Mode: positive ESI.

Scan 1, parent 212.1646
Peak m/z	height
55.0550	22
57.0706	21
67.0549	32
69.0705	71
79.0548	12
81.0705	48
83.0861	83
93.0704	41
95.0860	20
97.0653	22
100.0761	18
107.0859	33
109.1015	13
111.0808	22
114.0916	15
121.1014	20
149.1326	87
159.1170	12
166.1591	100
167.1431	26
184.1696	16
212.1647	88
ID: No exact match. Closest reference: Dodecanedioic acid, O=C(O)CCCCCCCCCCC(=O)O ([M+H-H2O]+ 213.1485), shifted by -0.9840 (+HN -O). (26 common, 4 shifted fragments) That gives C12H22NO2+. Reads as O replaced by NH (such as acid to amide). The scaffold is a hypothesis. Eluted at 360 s.
Annotated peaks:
m/z 212.1647 C12H22NO2+ (precursor)
m/z 167.1431 C11H19O+ loss of CH3NO
m/z 166.1591 C11H20N+ loss of CH2O2
m/z 159.1170 C12H15+ loss of 2 H2O + NH3
m/z 149.1326 C11H17+ loss of CH5NO2
m/z 121.1014 C9H13+ loss of C3H9NO2
m/z 114.0916 C6H12NO+ loss of C6H10O
m/z 111.0808 C7H11O+
m/z 109.1015 C8H13+
m/z 107.0859 C8H11+
m/z 97.0653 C6H9O+
m/z 95.0860 C7H11+
m/z 93.0704 C7H9+
m/z 83.0861 C6H11+
m/z 81.0705 C6H9+
m/z 79.0548 C6H7+
m/z 69.0705 C5H9+
m/z 67.0549 C5H7+
m/z 57.0706 C4H9+
m/z 55.0550 C4H7+

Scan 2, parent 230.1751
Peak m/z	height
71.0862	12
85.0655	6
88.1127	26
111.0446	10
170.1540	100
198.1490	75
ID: Likely formula C12H23NO3 ([M+H]+, ion C12H24NO3+). Estimated probability 1.00. Eluted at 383 s.
Annotated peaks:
m/z 198.1490 C11H20NO2+ loss of CH4O
m/z 170.1540 C10H20NO+ loss of C2H4O2
m/z 111.0446 C6H7O2+
m/z 88.1127 C5H14N+
m/z 85.0655 C5H9O+
m/z 71.0862 C5H11+

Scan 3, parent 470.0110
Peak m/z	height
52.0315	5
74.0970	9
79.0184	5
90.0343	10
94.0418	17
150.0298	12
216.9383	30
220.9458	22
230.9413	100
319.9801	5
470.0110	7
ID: Putatively Iodonitrotetrazolium (C19H13IN5O2, [M]+): O=[N+]([O-])c1ccc(-[n+]2nc(-c3ccccc3)nn2-c2ccc(I)cc2)cc1. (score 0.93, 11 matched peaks). Eluted at 391 s.

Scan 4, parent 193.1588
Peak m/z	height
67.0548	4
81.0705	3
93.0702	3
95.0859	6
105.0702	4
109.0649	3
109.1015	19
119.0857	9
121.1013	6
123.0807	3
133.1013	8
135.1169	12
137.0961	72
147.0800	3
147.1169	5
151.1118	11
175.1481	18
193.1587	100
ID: Likely formula C13H20O ([M+H]+, ion C13H21O+). Estimated probability 0.79. Eluted at 396 s.
Ranked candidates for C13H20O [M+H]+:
Ionone, CC(=O)C=CC1C(C)=CCCC1(C)C 42%
3,5,5-trimethyl-6-(2-methylprop-1-enyl)cyclohex-3-en-1-one, CC(C)=CC1C(=O)CC(C)=CC1(C)C 4%
other 54%
Annotated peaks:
m/z 193.1587 C13H21O+ (precursor)
m/z 175.1481 C13H19+ loss of H2O
m/z 151.1118 C10H15O+ loss of C3H6
m/z 147.1169 C11H15+ loss of C2H6O
m/z 137.0961 C9H13O+ loss of C4H8
m/z 135.1169 C10H15+ loss of C3H6O
m/z 133.1013 C10H13+ loss of C3H8O
m/z 123.0807 C8H11O+ loss of C5H10
m/z 121.1013 C9H13+ loss of C4H8O
m/z 119.0857 C9H11+ loss of C4H10O
m/z 109.1015 C8H13+ loss of C5H8O
m/z 109.0649 C7H9O+ loss of C6H12
m/z 105.0702 C8H9+ loss of C5H12O
m/z 95.0859 C7H11+ loss of C6H10O
m/z 93.0702 C7H9+
m/z 81.0705 C6H9+
m/z 67.0548 C5H7+

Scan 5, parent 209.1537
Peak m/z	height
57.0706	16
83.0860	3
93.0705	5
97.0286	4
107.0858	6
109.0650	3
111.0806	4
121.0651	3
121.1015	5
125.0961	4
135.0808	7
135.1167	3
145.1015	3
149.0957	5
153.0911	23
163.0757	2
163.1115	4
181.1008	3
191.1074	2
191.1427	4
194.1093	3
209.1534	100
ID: Composition C13H21O2+; not identified further. Estimated probability 1.00. Eluted at 400 s.
Annotated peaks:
m/z 209.1534 C13H21O2+ (precursor)
m/z 191.1427 C13H19O+ loss of H2O
m/z 163.1115 C11H15O+ loss of C2H6O
m/z 153.0911 C9H13O2+ loss of C4H8
m/z 149.0957 C10H13O+ loss of C3H8O
m/z 145.1015 C11H13+ loss of C2H8O2
m/z 135.1167 C10H15+ loss of C3H6O2
m/z 135.0808 C9H11O+ loss of C4H10O
m/z 125.0961 C8H13O+ loss of C5H8O
m/z 121.1015 C9H13+ loss of C4H8O2
m/z 121.0651 C8H9O+ loss of C5H12O
m/z 111.0806 C7H11O+ loss of C6H10O
m/z 109.0650 C7H9O+
m/z 107.0858 C8H11+
m/z 97.0286 C5H5O2+
m/z 93.0705 C7H9+
m/z 83.0860 C6H11+
m/z 57.0706 C4H9+

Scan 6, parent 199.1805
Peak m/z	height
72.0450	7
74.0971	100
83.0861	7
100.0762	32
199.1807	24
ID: Likely formula C11H22N2O ([M+H]+, ion C11H23N2O+). Likely class: Organic carbonic acids and derivatives. Estimated probability 0.94. Eluted at 405 s.
Ranked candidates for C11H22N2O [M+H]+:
3-cyclohexyl-1,1-diethylurea, CCN(CC)C(=O)NC1CCCCC1 20%
other 80%
Annotated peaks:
m/z 199.1807 C11H23N2O+ (precursor)
m/z 100.0762 C5H10NO+ loss of C6H13N
m/z 83.0861 C6H11+
m/z 74.0971 C4H12N+
m/z 72.0450 C3H6NO+

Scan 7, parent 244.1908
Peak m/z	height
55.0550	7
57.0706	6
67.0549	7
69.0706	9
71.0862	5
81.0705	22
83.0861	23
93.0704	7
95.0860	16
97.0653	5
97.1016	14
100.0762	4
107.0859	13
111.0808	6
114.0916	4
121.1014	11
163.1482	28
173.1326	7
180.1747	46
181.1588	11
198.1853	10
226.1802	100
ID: Likely formula C13H25NO3 ([M+H]+, ion C13H26NO3+). Estimated probability 0.98. Eluted at 407 s.
Ranked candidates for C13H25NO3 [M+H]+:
13-amino-13-oxotridecanoic acid, NC(=O)CCCCCCCCCCCC(=O)O (in silico) 21%
other 79%
Annotated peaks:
m/z 226.1802 C13H24NO2+ loss of H2O
m/z 198.1853 C12H24NO+ loss of CH2O2
m/z 181.1588 C12H21O+ loss of CH5NO2
m/z 180.1747 C12H22N+ loss of CH2O2 + H2O
m/z 173.1326 C13H17+ loss of H9NO3
m/z 163.1482 C12H19+ loss of CH7NO3
m/z 121.1014 C9H13+
m/z 114.0916 C6H12NO+
m/z 111.0808 C7H11O+
m/z 107.0859 C8H11+
m/z 100.0762 C5H10NO+
m/z 97.1016 C7H13+
m/z 97.0653 C6H9O+
m/z 95.0860 C7H11+
m/z 93.0704 C7H9+
m/z 83.0861 C6H11+
m/z 81.0705 C6H9+
m/z 71.0862 C5H11+
m/z 69.0706 C5H9+
m/z 67.0549 C5H7+
m/z 57.0706 C4H9+
m/z 55.0550 C4H7+

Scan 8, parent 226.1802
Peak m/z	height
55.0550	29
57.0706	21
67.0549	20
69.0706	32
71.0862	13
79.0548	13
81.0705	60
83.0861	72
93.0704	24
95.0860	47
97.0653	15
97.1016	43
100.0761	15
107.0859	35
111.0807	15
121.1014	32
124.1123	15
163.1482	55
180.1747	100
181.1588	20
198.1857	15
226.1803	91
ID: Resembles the [M+H-H2O]+ spectrum of FA 13:1;O2 (m/z 227.1642); the precursor differs by +HN -O. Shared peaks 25, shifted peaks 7. Ion formula C13H24NO2+. Likely change: O replaced by NH (such as acid to amide). The link is tentative. May be an in-source fragment of scan 7. Eluted at 408 s.
Annotated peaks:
m/z 226.1803 C13H24NO2+ (precursor)
m/z 181.1588 C12H21O+ loss of CH3NO
m/z 180.1747 C12H22N+ loss of CH2O2
m/z 163.1482 C12H19+ loss of CH5NO2
m/z 124.1123 C8H14N+
m/z 121.1014 C9H13+
m/z 111.0807 C7H11O+
m/z 107.0859 C8H11+
m/z 100.0761 C5H10NO+
m/z 97.1016 C7H13+
m/z 97.0653 C6H9O+
m/z 95.0860 C7H11+
m/z 93.0704 C7H9+
m/z 83.0861 C6H11+
m/z 81.0705 C6H9+
m/z 79.0548 C6H7+
m/z 71.0862 C5H11+
m/z 69.0706 C5H9+
m/z 67.0549 C5H7+
m/z 57.0706 C4H9+
m/z 55.0550 C4H7+

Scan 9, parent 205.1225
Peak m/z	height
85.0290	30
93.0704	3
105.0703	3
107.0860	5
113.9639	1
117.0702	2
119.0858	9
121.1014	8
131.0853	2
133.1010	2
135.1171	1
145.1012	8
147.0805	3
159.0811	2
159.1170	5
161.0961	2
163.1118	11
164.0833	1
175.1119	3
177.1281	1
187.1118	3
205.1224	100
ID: Composition C13H17O2+; not identified further. Estimated probability 1.00. Eluted at 426 s.
Annotated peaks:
m/z 205.1224 C13H17O2+ (precursor)
m/z 187.1118 C13H15O+ loss of H2O
m/z 177.1281 C12H17O+ loss of CO
m/z 175.1119 C12H15O+ loss of CH2O
m/z 163.1118 C11H15O+ loss of C2H2O
m/z 161.0961 C11H13O+ loss of C2H4O
m/z 159.1170 C12H15+ loss of CH2O2
m/z 159.0811 C11H11O+ loss of C2H6O
m/z 147.0805 C10H11O+ loss of C3H6O
m/z 145.1012 C11H13+ loss of C2H4O2
m/z 135.1171 C10H15+ loss of C3H2O2
m/z 133.1010 C10H13+ loss of C3H4O2
m/z 131.0853 C10H11+ loss of C3H6O2
m/z 121.1014 C9H13+ loss of C4H4O2
m/z 119.0858 C9H11+ loss of C4H6O2
m/z 117.0702 C9H9+ loss of C4H8O2
m/z 107.0860 C8H11+ loss of C5H6O2
m/z 105.0703 C8H9+
m/z 93.0704 C7H9+
m/z 85.0290 C4H5O2+

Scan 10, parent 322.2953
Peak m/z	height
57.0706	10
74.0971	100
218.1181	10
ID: No annotation. Eluted at 428 s.

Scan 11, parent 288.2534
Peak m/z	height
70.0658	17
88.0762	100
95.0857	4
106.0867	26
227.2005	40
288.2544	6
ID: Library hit: Lauryl diethanolamide; C16H33NO3; [M+H]+; O=C(CCCCCCCCCCC)N(CCO)CCO. Chain, branch and double-bond positions are not determined. Eluted at 442 s.
Annotated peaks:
m/z 288.2544 C16H34NO3+ (precursor)
m/z 227.2005 C14H27O2+ loss of C2H7NO
m/z 106.0867 C4H12NO2+
m/z 95.0857 C7H11+
m/z 88.0762 C4H10NO+
m/z 70.0658 C4H8N+

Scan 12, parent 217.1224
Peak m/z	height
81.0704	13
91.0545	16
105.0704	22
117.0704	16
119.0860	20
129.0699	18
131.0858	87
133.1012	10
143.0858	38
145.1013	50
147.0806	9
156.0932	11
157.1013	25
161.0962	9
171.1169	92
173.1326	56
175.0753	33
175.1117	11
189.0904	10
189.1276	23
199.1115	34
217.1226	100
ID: Composition C14H17O2+; not identified further. Estimated probability 1.00. Eluted at 447 s.
Annotated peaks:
m/z 217.1226 C14H17O2+ (precursor)
m/z 199.1115 C14H15O+ loss of H2O
m/z 189.1276 C13H17O+ loss of CO
m/z 175.1117 C12H15O+ loss of C2H2O
m/z 175.0753 C11H11O2+ loss of C3H6
m/z 173.1326 C13H17+ loss of CO2
m/z 171.1169 C13H15+ loss of CH2O2
m/z 161.0962 C11H13O+ loss of C3H4O
m/z 157.1013 C12H13+ loss of C2H4O2
m/z 156.0932 C12H12+•
m/z 147.0806 C10H11O+ loss of C4H6O
m/z 145.1013 C11H13+ loss of C3H4O2
m/z 143.0858 C11H11+ loss of C3H6O2
m/z 133.1012 C10H13+ loss of C4H4O2
m/z 131.0858 C10H11+ loss of C4H6O2
m/z 129.0699 C10H9+ loss of C4H8O2
m/z 119.0860 C9H11+ loss of C5H6O2
m/z 117.0704 C9H9+
m/z 105.0704 C8H9+
m/z 91.0545 C7H7+
m/z 81.0704 C6H9+

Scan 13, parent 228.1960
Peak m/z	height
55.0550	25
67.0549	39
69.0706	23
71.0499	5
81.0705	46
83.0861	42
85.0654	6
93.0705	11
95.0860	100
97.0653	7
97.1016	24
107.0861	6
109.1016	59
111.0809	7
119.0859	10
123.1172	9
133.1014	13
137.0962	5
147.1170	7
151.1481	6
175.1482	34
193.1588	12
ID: Composition C13H26NO2+; not identified further. Estimated probability 1.00. Eluted at 449 s.
Annotated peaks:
m/z 193.1588 C13H21O+ loss of H2O + NH3
m/z 175.1482 C13H19+ loss of 2 H2O + NH3
m/z 151.1481 C11H19+ loss of C2H7NO2
m/z 147.1170 C11H15+ loss of C2H11NO2
m/z 133.1014 C10H13+ loss of C3H13NO2
m/z 123.1172 C9H15+
m/z 119.0859 C9H11+
m/z 111.0809 C7H11O+
m/z 109.1016 C8H13+
m/z 107.0861 C8H11+
m/z 97.1016 C7H13+
m/z 97.0653 C6H9O+
m/z 95.0860 C7H11+
m/z 93.0705 C7H9+
m/z 85.0654 C5H9O+
m/z 83.0861 C6H11+
m/z 81.0705 C6H9+
m/z 71.0499 C4H7O+
m/z 69.0706 C5H9+
m/z 67.0549 C5H7+
m/z 55.0550 C4H7+

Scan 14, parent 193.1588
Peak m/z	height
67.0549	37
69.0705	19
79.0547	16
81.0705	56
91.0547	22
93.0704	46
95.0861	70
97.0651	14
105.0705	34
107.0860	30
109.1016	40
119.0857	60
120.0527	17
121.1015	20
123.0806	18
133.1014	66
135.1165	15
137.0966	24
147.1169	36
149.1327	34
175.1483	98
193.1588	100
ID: Composition C13H21O+; not identified further. Possibly formed in the source. Estimated probability 1.00. Eluted at 453 s.
Annotated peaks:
m/z 193.1588 C13H21O+ (precursor)
m/z 175.1483 C13H19+ loss of H2O
m/z 149.1327 C11H17+ loss of C2H4O
m/z 147.1169 C11H15+ loss of C2H6O
m/z 137.0966 C9H13O+ loss of C4H8
m/z 135.1165 C10H15+ loss of C3H6O
m/z 133.1014 C10H13+ loss of C3H8O
m/z 123.0806 C8H11O+ loss of C5H10
m/z 121.1015 C9H13+ loss of C4H8O
m/z 119.0857 C9H11+ loss of C4H10O
m/z 109.1016 C8H13+ loss of C5H8O
m/z 107.0860 C8H11+ loss of C5H10O
m/z 105.0705 C8H9+ loss of C5H12O
m/z 97.0651 C6H9O+ loss of C7H12
m/z 95.0861 C7H11+ loss of C6H10O
m/z 93.0704 C7H9+
m/z 91.0547 C7H7+
m/z 81.0705 C6H9+
m/z 79.0547 C6H7+
m/z 69.0705 C5H9+
m/z 67.0549 C5H7+

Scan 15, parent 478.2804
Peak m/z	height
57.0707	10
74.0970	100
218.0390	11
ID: No annotation. Eluted at 455 s.

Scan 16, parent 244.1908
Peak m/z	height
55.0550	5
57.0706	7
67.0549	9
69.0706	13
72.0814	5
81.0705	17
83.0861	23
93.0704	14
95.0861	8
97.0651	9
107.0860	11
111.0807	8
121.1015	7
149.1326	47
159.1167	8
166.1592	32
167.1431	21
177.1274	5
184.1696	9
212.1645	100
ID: Likely formula C13H25NO3 ([M+H]+, ion C13H26NO3+). Estimated probability 0.98. Eluted at 458 s.
Annotated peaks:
m/z 212.1645 C12H22NO2+ loss of CH4O
m/z 184.1696 C11H22NO+ loss of C2H4O2
m/z 177.1274 C12H17O+ loss of CH9NO2
m/z 167.1431 C11H19O+ loss of C2H7NO2
m/z 166.1592 C11H20N+ loss of C2H6O3
m/z 159.1167 C12H15+ loss of CH11NO3
m/z 149.1326 C11H17+ loss of C2H9NO3
m/z 121.1015 C9H13+
m/z 111.0807 C7H11O+
m/z 107.0860 C8H11+
m/z 97.0651 C6H9O+
m/z 95.0861 C7H11+
m/z 93.0704 C7H9+
m/z 83.0861 C6H11+
m/z 81.0705 C6H9+
m/z 72.0814 C4H10N+
m/z 69.0706 C5H9+
m/z 67.0549 C5H7+
m/z 57.0706 C4H9+
m/z 55.0550 C4H7+

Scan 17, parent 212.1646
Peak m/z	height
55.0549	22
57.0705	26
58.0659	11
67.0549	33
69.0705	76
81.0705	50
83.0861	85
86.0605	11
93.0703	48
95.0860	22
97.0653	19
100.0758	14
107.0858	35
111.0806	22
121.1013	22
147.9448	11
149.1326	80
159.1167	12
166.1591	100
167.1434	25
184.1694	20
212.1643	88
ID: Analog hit: Dodecanedioic acid | O=C(O)CCCCCCCCCCC(=O)O | [M+H-H2O]+ | delta -0.9840 | +HN -O. 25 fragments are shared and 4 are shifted. That gives C12H22NO2+. Likely change: O replaced by NH (such as acid to amide). The formula is firmer than the structure. May be an in-source fragment of scan 16. Eluted at 458 s.
Annotated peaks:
m/z 212.1643 C12H22NO2+ (precursor)
m/z 167.1434 C11H19O+ loss of CH3NO
m/z 166.1591 C11H20N+ loss of CH2O2
m/z 159.1167 C12H15+ loss of 2 H2O + NH3
m/z 149.1326 C11H17+ loss of CH5NO2
m/z 121.1013 C9H13+ loss of C3H9NO2
m/z 111.0806 C7H11O+
m/z 107.0858 C8H11+
m/z 97.0653 C6H9O+
m/z 95.0860 C7H11+
m/z 93.0703 C7H9+
m/z 83.0861 C6H11+
m/z 81.0705 C6H9+
m/z 69.0705 C5H9+
m/z 67.0549 C5H7+
m/z 57.0705 C4H9+
m/z 55.0549 C4H7+

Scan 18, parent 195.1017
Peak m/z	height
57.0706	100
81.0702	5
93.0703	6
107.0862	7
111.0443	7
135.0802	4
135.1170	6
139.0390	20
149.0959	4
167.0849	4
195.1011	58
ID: Likely formula C11H14O3 ([M+H]+, ion C11H15O3+). Estimated probability 0.94. Eluted at 458 s.
Annotated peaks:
m/z 195.1011 C11H15O3+ (precursor)
m/z 149.0959 C10H13O+ loss of CH2O2
m/z 139.0390 C7H7O3+ loss of C4H8
m/z 135.0802 C9H11O+ loss of C2H4O2
m/z 111.0443 C6H7O2+ loss of C5H8O
m/z 107.0862 C8H11+ loss of C3H4O3
m/z 93.0703 C7H9+
m/z 81.0702 C6H9+
m/z 57.0706 C4H9+

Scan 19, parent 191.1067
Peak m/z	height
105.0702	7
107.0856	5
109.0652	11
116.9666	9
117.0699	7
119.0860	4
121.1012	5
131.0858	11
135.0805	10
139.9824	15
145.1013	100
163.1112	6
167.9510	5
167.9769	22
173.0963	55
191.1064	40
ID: Composition C12H15O2+; not identified further. Estimated probability 1.00. Eluted at 469 s.
Ranked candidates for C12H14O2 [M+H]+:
Ligustilide, CCCC=C1OC(=O)C2=C1CCC=C2 14%
other 86%
Annotated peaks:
m/z 191.1064 C12H15O2+ (precursor)
m/z 173.0963 C12H13O+ loss of H2O
m/z 145.1013 C11H13+ loss of CH2O2
m/z 135.0805 C9H11O+ loss of C3H4O
m/z 131.0858 C10H11+ loss of C2H4O2
m/z 121.1012 C9H13+ loss of C3H2O2
m/z 119.0860 C9H11+ loss of C3H4O2
m/z 117.0699 C9H9+ loss of C3H6O2
m/z 109.0652 C7H9O+ loss of C5H6O
m/z 107.0856 C8H11+ loss of C4H4O2
m/z 105.0702 C8H9+ loss of C4H6O2

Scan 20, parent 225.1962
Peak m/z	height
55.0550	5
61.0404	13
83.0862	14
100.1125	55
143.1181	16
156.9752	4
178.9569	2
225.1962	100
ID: Best structure, with high confidence: Dicyclohexylurea, O=C(NC1CCCCC1)NC1CCCCC1 (C13H24N2O, [M+H]+). Estimated probability 0.96. Eluted at 474 s.
Ranked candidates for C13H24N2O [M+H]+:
Dicyclohexylurea, O=C(NC1CCCCC1)NC1CCCCC1 96%
other 4%
Annotated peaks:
m/z 225.1962 C13H25N2O+ (precursor)
m/z 143.1181 C7H15N2O+ (*NC(=O)NC1CCCCC1)
m/z 100.1125 C6H14N+ (*NC1CCCCC1)
m/z 83.0862 C6H11+ (*C1CCCCC1)
m/z 55.0550 C4H7+

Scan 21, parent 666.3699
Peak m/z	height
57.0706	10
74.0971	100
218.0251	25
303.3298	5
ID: Not annotated. Eluted at 479 s.

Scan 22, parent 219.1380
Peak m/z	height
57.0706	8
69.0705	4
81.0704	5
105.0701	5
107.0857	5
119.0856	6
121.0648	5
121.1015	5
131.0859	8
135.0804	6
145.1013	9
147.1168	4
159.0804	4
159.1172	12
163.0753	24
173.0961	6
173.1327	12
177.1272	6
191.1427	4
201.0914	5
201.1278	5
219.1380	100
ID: Composition C14H19O2+; not identified further. Estimated probability 1.00. Eluted at 488 s.
Annotated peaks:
m/z 219.1380 C14H19O2+ (precursor)
m/z 201.1278 C14H17O+ loss of H2O
m/z 191.1427 C13H19O+ loss of CO
m/z 177.1272 C12H17O+ loss of C2H2O
m/z 173.1327 C13H17+ loss of CH2O2
m/z 173.0961 C12H13O+ loss of C2H6O
m/z 163.0753 C10H11O2+ loss of C4H8
m/z 159.1172 C12H15+ loss of C2H4O2
m/z 159.0804 C11H11O+ loss of C3H8O
m/z 147.1168 C11H15+ loss of C3H4O2
m/z 145.1013 C11H13+ loss of C3H6O2
m/z 135.0804 C9H11O+ loss of C5H8O
m/z 131.0859 C10H11+ loss of C4H8O2
m/z 121.1015 C9H13+ loss of C5H6O2
m/z 121.0648 C8H9O+ loss of C6H10O
m/z 119.0856 C9H11+
m/z 107.0857 C8H11+
m/z 105.0701 C8H9+
m/z 81.0704 C6H9+
m/z 69.0705 C5H9+
m/z 57.0706 C4H9+

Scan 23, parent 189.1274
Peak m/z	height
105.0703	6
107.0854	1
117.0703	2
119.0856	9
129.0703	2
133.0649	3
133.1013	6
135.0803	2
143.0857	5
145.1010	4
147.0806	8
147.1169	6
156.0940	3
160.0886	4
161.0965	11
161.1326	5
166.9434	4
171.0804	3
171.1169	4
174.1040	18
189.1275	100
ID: Composition C13H17O+; not identified further. Estimated probability 1.00. Eluted at 494 s.
Annotated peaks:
m/z 189.1275 C13H17O+ (precursor)
m/z 174.1040 C12H14O+•
m/z 171.1169 C13H15+ loss of H2O
m/z 161.1326 C12H17+ loss of CO
m/z 161.0965 C11H13O+ loss of C2H4
m/z 160.0886 C11H12O+•
m/z 156.0940 C12H12+•
m/z 147.1169 C11H15+ loss of C2H2O
m/z 147.0806 C10H11O+ loss of C3H6
m/z 145.1010 C11H13+ loss of C2H4O
m/z 143.0857 C11H11+ loss of C2H6O
m/z 135.0803 C9H11O+ loss of C4H6
m/z 133.1013 C10H13+ loss of C3H4O
m/z 133.0649 C9H9O+ loss of C4H8
m/z 129.0703 C10H9+ loss of C3H8O
m/z 119.0856 C9H11+ loss of C4H6O
m/z 117.0703 C9H9+ loss of C4H8O
m/z 107.0854 C8H11+ loss of C5H6O
m/z 105.0703 C8H9+ loss of C5H8O

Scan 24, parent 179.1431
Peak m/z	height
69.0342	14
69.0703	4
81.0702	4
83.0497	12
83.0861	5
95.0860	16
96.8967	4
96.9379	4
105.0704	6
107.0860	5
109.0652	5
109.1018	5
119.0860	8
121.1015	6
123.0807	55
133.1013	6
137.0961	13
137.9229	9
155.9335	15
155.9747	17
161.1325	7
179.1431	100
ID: Likely formula C12H18O ([M+H]+, ion C12H19O+). Estimated probability 0.94. Eluted at 497 s.
Annotated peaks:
m/z 179.1431 C12H19O+ (precursor)
m/z 161.1325 C12H17+ loss of H2O
m/z 137.0961 C9H13O+ loss of C3H6
m/z 133.1013 C10H13+ loss of C2H6O
m/z 123.0807 C8H11O+ loss of C4H8
m/z 121.1015 C9H13+ loss of C3H6O
m/z 119.0860 C9H11+ loss of C3H8O
m/z 109.1018 C8H13+ loss of C4H6O
m/z 109.0652 C7H9O+ loss of C5H10
m/z 107.0860 C8H11+ loss of C4H8O
m/z 105.0704 C8H9+ loss of C4H10O
m/z 95.0860 C7H11+ loss of C5H8O
m/z 83.0861 C6H11+ loss of C6H8O
m/z 83.0497 C5H7O+ loss of C7H12
m/z 81.0702 C6H9+ loss of C6H10O
m/z 69.0703 C5H9+
m/z 69.0342 C4H5O+

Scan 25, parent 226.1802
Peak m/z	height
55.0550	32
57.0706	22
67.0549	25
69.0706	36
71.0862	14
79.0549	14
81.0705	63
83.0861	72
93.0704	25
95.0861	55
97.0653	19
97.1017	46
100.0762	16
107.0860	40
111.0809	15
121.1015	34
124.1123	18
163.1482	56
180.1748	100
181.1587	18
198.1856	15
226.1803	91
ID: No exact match. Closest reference: FA 13:1;O2 ([M+H-H2O]+ 227.1642), shifted by -0.9840 (+HN -O). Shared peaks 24, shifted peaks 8. That gives C13H24NO2+. Most simply O replaced by NH (such as acid to amide), position undetermined. Treat the relationship as a lead only. Eluted at 506 s.
Annotated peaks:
m/z 226.1803 C13H24NO2+ (precursor)
m/z 181.1587 C12H21O+ loss of CH3NO
m/z 180.1748 C12H22N+ loss of CH2O2
m/z 163.1482 C12H19+ loss of CH5NO2
m/z 124.1123 C8H14N+
m/z 121.1015 C9H13+
m/z 111.0809 C7H11O+
m/z 107.0860 C8H11+
m/z 100.0762 C5H10NO+
m/z 97.1017 C7H13+
m/z 97.0653 C6H9O+
m/z 95.0861 C7H11+
m/z 93.0704 C7H9+
m/z 83.0861 C6H11+
m/z 81.0705 C6H9+
m/z 79.0549 C6H7+
m/z 71.0862 C5H11+
m/z 69.0706 C5H9+
m/z 67.0549 C5H7+
m/z 57.0706 C4H9+
m/z 55.0550 C4H7+

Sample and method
Source given for the study: environmental samples
Instrument: Q Exactive
Setting: shipboard incubation experiment
Material: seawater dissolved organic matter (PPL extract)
Method: LC-MS/MS positive mode, Q Exactive
Data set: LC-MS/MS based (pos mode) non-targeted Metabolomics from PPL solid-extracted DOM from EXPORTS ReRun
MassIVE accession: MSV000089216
